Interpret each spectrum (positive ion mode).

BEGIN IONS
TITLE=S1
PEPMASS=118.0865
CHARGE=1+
58.065 100 C3H8N+ loss of C2H4O2
62.906 10
71.929 9
73.984 23
END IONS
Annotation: Ion formula C5H12NO2+; adduct and structure open. Estimated probability 1.00. Elutes at 0.1 min.

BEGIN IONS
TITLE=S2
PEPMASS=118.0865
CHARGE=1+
41.955 10
42.033 31 C2H4N+ loss of C3H8O2
58.065 100 C3H8N+ loss of C2H4O2
58.084 17
63.996 9
82.064 10 C5H8N+ loss of 2 H2O
END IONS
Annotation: Ion formula C5H12NO2+; adduct and structure open. Estimated probability 0.98. Elutes at 0.2 min.

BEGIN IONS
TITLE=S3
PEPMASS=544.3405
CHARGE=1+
67.053 11
86.099 14
98.978 8
104.108 74 C5H14NO+
125.001 12
181.027 8
184.072 100 C5H15NO4P+
184.149 7
364.364 6
526.324 8
END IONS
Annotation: [M+H]+ of LPC 20:4, C28H50NO7P (rule-based lipid annotation). Elutes at 1.5 min.

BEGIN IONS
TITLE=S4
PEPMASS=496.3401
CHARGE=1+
57.069 4 C4H9+
60.082 5
71.085 5 C5H11+
86.096 30 C5H12N+
104.106 67 C5H14NO+
124.999 10 C2H6O4P+
184.074 100
313.274 6 C19H37O3+
478.328 6 C24H49NO6P+ loss of H2O
496.334 10 precursor
END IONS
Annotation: Level 3: LPC 16:0 | C24H50NO7P | [M+H]+. Elutes at 1.5 min.

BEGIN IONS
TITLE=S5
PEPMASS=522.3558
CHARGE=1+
71.073 5
86.095 16
97.098 4
104.107 73 C5H14NO+
104.141 9
125.001 12
184.075 100 C12H10NO+
504.348 18
504.427 4
522.354 7 precursor
END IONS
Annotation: C26H52NO7P, seen as [M+H]+: LPC 18:1. Belongs to lysophosphatidylcholine. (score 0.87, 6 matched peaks). Elutes at 1.8 min.

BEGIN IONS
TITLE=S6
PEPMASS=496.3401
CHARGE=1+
60.080 19 C3H10N+
86.093 15
89.060 18
100.946 8
104.106 97 C5H14NO+
184.074 100 C12H10NO+
294.092 8
378.188 12
399.115 7
496.343 10 precursor
END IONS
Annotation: Ion formula C24H51NO7P+; adduct and structure open. Class: Glycerophospholipids. Estimated probability 1.00. Elutes at 1.8 min.

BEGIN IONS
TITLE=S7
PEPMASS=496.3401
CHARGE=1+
86.095 15
104.106 100 C5H14NO+
125.000 42 C2H6O4P+
125.023 19 C6H5O3+
184.075 28 C12H10NO+
207.066 18
286.358 26
408.255 17
429.325 10
478.316 31
END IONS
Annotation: Ion formula C24H51NO7P+; adduct and structure open. Class: Glycerophospholipids. Estimated probability 1.00. Elutes at 2.0 min.

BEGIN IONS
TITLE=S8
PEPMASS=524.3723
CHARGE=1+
60.080 16 C3H10N+
86.095 17 C5H12N+
104.106 70 C5H14NO+
125.002 7
166.050 4
184.073 100 C5H15NO4P+
184.200 4
341.301 4
506.365 5
524.367 14 precursor
END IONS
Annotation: Level 3: LPC 18:0 | C26H54NO7P | [M+H]+. Elutes at 2.3 min.

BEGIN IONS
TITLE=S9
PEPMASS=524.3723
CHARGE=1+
69.066 7
85.103 5
86.095 20 C5H12N+
104.107 93 C5H14NO+
184.072 100 C5H15NO4P+
184.137 6
258.109 4
434.363 5
506.352 6
524.377 15
END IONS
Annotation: lysophosphatidylcholine; LPC 18:0; C26H54NO7P; [M+H]+. Branching and the place of the chain on the backbone are not determined. Elutes at 2.5 min.

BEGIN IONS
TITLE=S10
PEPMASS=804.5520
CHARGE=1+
69.068 2
86.095 12 C5H12N+
146.979 8
489.236 2
621.485 52
622.488 3
745.473 65 C41H71NaO8P+ loss of C3H9N
745.697 2
746.489 4
804.549 100 precursor
END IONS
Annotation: Ion formula C44H80NNaO8P+; adduct and structure open. Class: Glycerophospholipids. Estimated probability 0.99. Elutes at 4.9 min.

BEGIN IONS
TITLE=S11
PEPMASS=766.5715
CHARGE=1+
124.999 3
184.072 100 C5H15NO4P+
526.341 5
625.529 11 C38H74O4P+
766.573 22 precursor
END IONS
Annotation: Lipid: PC O-36:5 (C44H80NO7P, [M+H]+). Elutes at 5.2 min.

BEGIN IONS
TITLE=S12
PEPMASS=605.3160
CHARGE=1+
57.071 19
159.080 10 C11H11O+
223.051 38 C11H12O3P+
243.170 11
271.203 25
279.113 100 C15H20O3P+
297.126 19 C22H17O+
335.175 45 C19H28O3P+
343.086 12
605.318 65 precursor
END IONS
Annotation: C33H50O6P2, [M+H]+: Bis (2,4-di-tert-butylphenyl) pentaerythritol diphosphite or an isomer (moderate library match). CC(C)(C)c1ccc(OP2OCC3(CO2)COP(Oc2ccc(C(C)(C)C)cc2C(C)(C)C)OC3)c(C(C)(C)C)c1. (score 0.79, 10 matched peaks). Elutes at 5.3 min.

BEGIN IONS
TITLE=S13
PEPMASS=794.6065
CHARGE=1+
49.003 4
86.097 12
184.074 100 C5H15NO4P+
185.079 7
271.958 6
385.110 4
458.033 4
520.328 4
572.241 4
794.596 24 precursor
END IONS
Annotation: Lipid: PC O-38:5 (C46H84NO7P, [M+H]+). Elutes at 5.7 min.

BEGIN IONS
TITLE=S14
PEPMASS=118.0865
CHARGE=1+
41.907 12
42.036 39
51.022 12 C4H3+ loss of CH9NO2
58.064 100 C3H8N+ loss of C2H4O2
59.041 11
END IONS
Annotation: Ion formula C5H12NO2+; adduct and structure open. Estimated probability 0.99. Elutes at 6.2 min.

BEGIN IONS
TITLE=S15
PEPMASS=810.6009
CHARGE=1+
120.857 5
146.976 6
184.072 100 C9H12O4+•
378.400 4
407.869 4
418.434 5
623.065 11
630.284 6
750.505 5
810.598 63 precursor
END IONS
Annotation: Level 3: PC 38:4 | C46H84NO8P | [M+H]+. Elutes at 6.4 min.

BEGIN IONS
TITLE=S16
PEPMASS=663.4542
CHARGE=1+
327.078 8 C18H16O4P+
439.188 9
495.263 70 C30H40O4P+
512.418 7
551.328 100 C34H48O4P+
607.390 91 C38H56O4P+ loss of C4H8
607.510 9
607.552 6
616.129 5
663.450 12 precursor
END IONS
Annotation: Best structure, with high confidence: Tris(2,4-di-tert-butylphenyl)phosphate, CC(C)(C)c1ccc(OP(=O)(Oc2ccc(C(C)(C)C)cc2C(C)(C)C)Oc2ccc(C(C)(C)C)cc2C(C)(C)C)c(C(C)(C)C)c1 (C42H63O4P, [M+H]+). Class: Organic phosphoric acids and derivatives. Estimated probability 0.90. Elutes at 6.6 min.
Possible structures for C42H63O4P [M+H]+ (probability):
Tris(2,4-di-tert-butylphenyl)phosphate, CC(C)(C)c1ccc(OP(=O)(Oc2ccc(C(C)(C)C)cc2C(C)(C)C)Oc2ccc(C(C)(C)C)cc2C(C)(C)C)c(C(C)(C)C)c1, p=90%
not listed, p=10%

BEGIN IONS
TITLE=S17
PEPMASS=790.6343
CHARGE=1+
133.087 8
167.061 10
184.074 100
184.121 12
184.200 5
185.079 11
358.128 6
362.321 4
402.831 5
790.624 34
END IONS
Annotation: Fragments are those of a phosphatidylcholine. Mass fits PC 36:0, C44H88NO8P, as [M+H]+. Elutes at 6.9 min.

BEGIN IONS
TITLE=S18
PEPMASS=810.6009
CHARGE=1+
59.045 12
146.971 9
184.074 100 C5H15NO4P+
184.112 27 C13H14N+
184.148 8
355.277 7
412.900 7
441.654 7
667.538 14
760.410 8
END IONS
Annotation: phosphatidylcholine; PC 38:4; C46H84NO8P; [M+H]+. Elutes at 6.9 min.

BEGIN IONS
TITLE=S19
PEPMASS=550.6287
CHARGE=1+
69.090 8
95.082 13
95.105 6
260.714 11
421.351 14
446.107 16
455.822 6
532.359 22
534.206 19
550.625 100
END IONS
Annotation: No confident match or formula. Elutes at 7.2 min.

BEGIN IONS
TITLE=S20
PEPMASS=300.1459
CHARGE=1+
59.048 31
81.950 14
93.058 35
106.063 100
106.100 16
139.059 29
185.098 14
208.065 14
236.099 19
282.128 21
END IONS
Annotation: Not annotated. Elutes at 7.5 min.

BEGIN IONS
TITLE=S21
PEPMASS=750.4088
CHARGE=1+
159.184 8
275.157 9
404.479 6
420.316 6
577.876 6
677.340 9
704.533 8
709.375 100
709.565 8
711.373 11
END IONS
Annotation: Not annotated. Elutes at 7.6 min.

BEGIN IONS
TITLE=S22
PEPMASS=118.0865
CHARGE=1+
58.065 100 C3H8N+ loss of C2H4O2
58.085 20
59.069 22
93.872 9
END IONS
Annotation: Ion formula C5H12NO2+; adduct and structure open. Estimated probability 1.00. Elutes at 8.5 min.

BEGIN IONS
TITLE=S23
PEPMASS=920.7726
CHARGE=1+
93.072 8
201.165 7
203.186 12
243.209 7
269.222 9
337.278 21
599.503 100 C39H67O4+
623.503 50 C41H67O4+
903.736 15
920.781 10
END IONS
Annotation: triacylglycerol; TG 56:8; C59H98O6; [M+NH4]+. Elutes at 9.6 min.

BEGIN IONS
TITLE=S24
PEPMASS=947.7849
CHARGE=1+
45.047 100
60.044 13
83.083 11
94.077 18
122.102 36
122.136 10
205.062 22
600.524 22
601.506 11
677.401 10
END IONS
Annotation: Not annotated. Elutes at 9.6 min.

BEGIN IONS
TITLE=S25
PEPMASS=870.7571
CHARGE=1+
59.050 5 C3H7O+
81.070 12 C6H9+
81.090 5
263.244 9
311.261 6
573.490 100
574.482 9 C36H64NO4+
575.498 4
599.504 57
853.708 11
END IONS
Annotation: Lipid: TG 52:5 (C55H96O6, [M+NH4]+). Elutes at 9.7 min.

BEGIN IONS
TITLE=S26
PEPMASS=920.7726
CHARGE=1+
81.069 26 C6H9+
149.130 18
295.244 18
313.254 15
573.485 22 C37H65O4+
575.493 22
599.500 100 C39H67O4+
623.493 18
625.513 23
920.775 14 precursor
END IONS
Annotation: Lipid: TG 56:8 (C59H98O6, [M+NH4]+). Elutes at 9.8 min.

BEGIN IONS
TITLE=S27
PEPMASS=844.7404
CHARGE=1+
243.213 45
261.224 75
531.128 19
545.474 29 C32H65O6+
547.474 76
549.487 100 C35H65O4+
571.474 78
573.489 65
575.505 20
599.502 47 C39H67O4+
END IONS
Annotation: Lipid: TG 50:4 (C53H94O6, [M+NH4]+). Elutes at 9.8 min.

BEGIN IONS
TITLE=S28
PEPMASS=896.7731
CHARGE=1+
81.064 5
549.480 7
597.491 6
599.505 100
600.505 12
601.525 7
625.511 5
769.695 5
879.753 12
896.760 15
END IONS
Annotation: Level 3: TG 54:6 | C57H98O6 | [M+NH4]+. Elutes at 9.8 min.

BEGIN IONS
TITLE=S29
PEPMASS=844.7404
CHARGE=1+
69.073 24
95.084 37
121.094 25
285.240 25
370.785 24
523.470 100 C33H63O4+
545.455 34 C35H61O4+
571.464 43
577.519 64 C37H69O4+
599.510 24
END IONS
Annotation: Ion formula C53H98NO6+; adduct and structure open. Class: Glycerolipids. Estimated probability 0.98. Elutes at 9.9 min.

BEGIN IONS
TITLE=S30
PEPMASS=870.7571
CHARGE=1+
105.063 11
107.085 17 C8H11+
109.093 12
287.234 22
549.490 100 C38H63NO+•
571.476 12
573.471 14
575.496 16
577.524 13
597.485 24 C39H65O4+
END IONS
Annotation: Ion formula C55H100NO6+; adduct and structure open. Class: Glycerolipids. Estimated probability 0.99. Elutes at 10.0 min.

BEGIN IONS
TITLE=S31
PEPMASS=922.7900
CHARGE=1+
199.139 9
203.179 23 C15H23+
337.273 13 C21H37O3+
339.291 17 C24H37N+•
601.520 100 C42H67NO+•
602.535 9 C35H72NO6+
623.506 35
625.529 31
905.756 18 C59H101O6+ loss of NH3
922.792 9 precursor
END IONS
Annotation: Ion formula C59H104NO6+; adduct and structure open. Class: Glycerolipids. Estimated probability 0.97. Elutes at 10.0 min.

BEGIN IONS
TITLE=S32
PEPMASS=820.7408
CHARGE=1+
95.085 17 C7H11+
164.181 9
237.243 10
339.281 18
521.454 35 C33H61O4+
523.472 31 C33H63O4+
547.478 100
549.488 97 C35H65O4+
550.489 17
575.511 54
END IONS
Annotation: Ion formula C51H98NO6+; adduct and structure open. Class: Glycerolipids. Estimated probability 0.99. Elutes at 10.1 min.

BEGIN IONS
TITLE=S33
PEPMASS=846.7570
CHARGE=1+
81.072 12
263.229 12
313.268 11
547.470 14 C35H63O4+
549.494 88
573.487 100 C37H65O4+
573.680 11
575.504 59
601.517 17 C39H69O4+
775.093 13
END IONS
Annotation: triacylglycerol; TG 50:3; C53H96O6; [M+NH4]+. Sum composition; the individual chains are not resolved. Elutes at 10.2 min.

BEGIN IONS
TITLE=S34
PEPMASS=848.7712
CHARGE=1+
83.088 4
123.121 5
549.486 99 C35H65O4+
550.502 4
575.497 100
576.503 6
577.518 83 C37H69O4+
578.507 6
603.534 21 C39H71O4+
848.765 4 precursor
END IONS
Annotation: Lipid: TG 50:2 (C53H98O6, [M+NH4]+). Elutes at 10.4 min.

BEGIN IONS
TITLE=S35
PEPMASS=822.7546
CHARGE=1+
83.090 4
85.096 5
95.083 5
151.144 5
313.270 4
523.471 22 C33H63O4+
549.485 100 C35H65O4+
550.495 4
551.502 40 C35H67O4+
577.516 20 C37H69O4+
END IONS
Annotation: triacylglycerol; TG 48:1; C51H96O6; [M+NH4]+. Sum composition; the individual chains are not resolved. Elutes at 10.4 min.

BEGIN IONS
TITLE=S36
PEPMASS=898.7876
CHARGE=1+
81.068 4
107.085 7 C8H11+
203.183 8
269.223 5
287.236 7 C20H31O+
313.279 6
577.518 100 C37H69O4+
578.524 8
599.505 13
625.517 22 C41H69O4+
END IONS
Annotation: Level 3: TG 54:5 | C57H100O6 | [M+NH4]+. Elutes at 10.4 min.

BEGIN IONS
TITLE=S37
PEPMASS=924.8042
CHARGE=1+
185.125 14
203.174 24
269.225 14 C20H29+
337.269 14
339.298 15
603.532 100 C39H71O4+
623.497 21
625.512 29
907.769 9 C59H103O6+ loss of NH3
924.792 19 precursor
END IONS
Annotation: triacylglycerol; TG 56:6; C59H102O6; [M+NH4]+. Elutes at 10.5 min.

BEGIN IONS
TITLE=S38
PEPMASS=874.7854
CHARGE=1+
575.500 100 C37H67O4+
576.498 3
577.518 21 C37H69O4+
601.515 34 C39H69O4+
602.514 4
603.533 30 C39H71O4+
874.790 3 precursor
END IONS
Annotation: Level 3: TG 52:3 | C55H100O6 | [M+NH4]+. Elutes at 10.5 min.

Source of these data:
Organism: Rattus norvegicus
Sample: treatment: control diet (Amioca starch, no resistant starch); material: plasma; group: pooled sample per diet group; method: lipidomics CSH MS/MS positive
Study: Metabolomics Workbench ST000343 - GNPS - Modification of metabolites by gut microbiota in response to diet
Tags: Metabolomics Workbench, ST000343, Case-Control (3 groups)
